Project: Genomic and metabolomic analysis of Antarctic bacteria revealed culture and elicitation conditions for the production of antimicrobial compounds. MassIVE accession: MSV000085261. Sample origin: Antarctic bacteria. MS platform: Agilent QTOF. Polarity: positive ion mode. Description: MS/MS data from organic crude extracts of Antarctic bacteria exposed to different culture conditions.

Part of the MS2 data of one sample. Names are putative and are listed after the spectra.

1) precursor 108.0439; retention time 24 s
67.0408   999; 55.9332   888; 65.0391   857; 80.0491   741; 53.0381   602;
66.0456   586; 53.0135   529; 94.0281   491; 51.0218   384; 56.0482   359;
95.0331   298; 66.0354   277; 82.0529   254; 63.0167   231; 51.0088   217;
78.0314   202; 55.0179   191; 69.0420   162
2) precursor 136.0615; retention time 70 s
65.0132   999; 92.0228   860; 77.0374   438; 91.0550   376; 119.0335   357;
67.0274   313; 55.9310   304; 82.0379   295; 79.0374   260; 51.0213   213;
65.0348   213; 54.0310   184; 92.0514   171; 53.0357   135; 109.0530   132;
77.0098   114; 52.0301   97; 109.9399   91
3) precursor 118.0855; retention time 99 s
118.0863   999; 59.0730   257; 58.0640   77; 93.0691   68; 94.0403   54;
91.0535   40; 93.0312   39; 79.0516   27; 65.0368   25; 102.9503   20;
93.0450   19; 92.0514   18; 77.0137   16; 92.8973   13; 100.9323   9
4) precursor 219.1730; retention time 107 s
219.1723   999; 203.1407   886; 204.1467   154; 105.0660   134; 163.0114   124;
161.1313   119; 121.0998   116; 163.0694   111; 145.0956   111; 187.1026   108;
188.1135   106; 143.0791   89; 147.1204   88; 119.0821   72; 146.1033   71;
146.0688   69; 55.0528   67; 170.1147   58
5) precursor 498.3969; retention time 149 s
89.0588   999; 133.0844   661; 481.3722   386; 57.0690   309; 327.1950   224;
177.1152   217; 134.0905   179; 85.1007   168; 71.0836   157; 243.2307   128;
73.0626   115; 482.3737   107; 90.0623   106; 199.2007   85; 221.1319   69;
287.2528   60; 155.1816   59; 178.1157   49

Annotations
1 (108.0439): Likely formula C6H5NO ([M+H]+, ion C6H6NO+). Estimated probability 0.97.
Peaks:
- 51.0218 C4H3+ loss of C2H3NO
- 53.0381 C4H5+ loss of C2HNO
- 55.0179 C3H3O+ loss of C3H3N
- 65.0391 C5H5+ loss of HNCO
- 80.0491 C5H6N+ loss of CO
- 94.0281 C5H4NO+ loss of CH2
Structure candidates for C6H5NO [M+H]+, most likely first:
- Pyridine-3-carbaldehyde, O=Cc1cccnc1, p=0.21
- Nitrosobenzene, O=Nc1ccccc1, p=0.09
- 8-oxa-4-azabicyclo[5.1.0]octa-1(7),2,5-triene, c1cc2oc=2cc[nH]1, p=0.06
- other, p=0.64
2 (136.0615): Composition C5H6N5+; not identified further.
Peaks:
- 65.0132 C3HN2+ loss of C2H5N3
- 67.0274 C3H3N2+ loss of C2H3N3
- 92.0228 C4H2N3+ loss of CH4N2
- 119.0335 C5H3N4+ loss of NH3
3 (118.0855): Composition C5H12NO2+; not identified further. Class: Carboxylic acids and derivatives. Estimated probability 0.98.
Peaks:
- 58.0640 C3H8N+ loss of C2H4O2
- 65.0368 C5H5+ loss of 2 H2O + NH3
- 118.0863 precursor
4 (219.1730): Composition C15H23O+; not identified further.
Peaks:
- 55.0528 C4H7+ loss of C11H16O
- 121.0998 C9H13+ loss of C6H10O
- 161.1313 C12H17+ loss of C3H6O
- 203.1407 C14H19O+ loss of CH4
- 219.1723 precursor
5 (498.3969): Composition C25H56NO8+; not identified further. Class: Organooxygen compounds.
Peaks:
- 57.0690 C4H9+
- 85.1007 C6H13+
- 89.0588 C4H9O2+
- 133.0844 C6H13O3+
- 243.2307 C15H31O2+
- 481.3722 C25H53O8+ loss of NH3
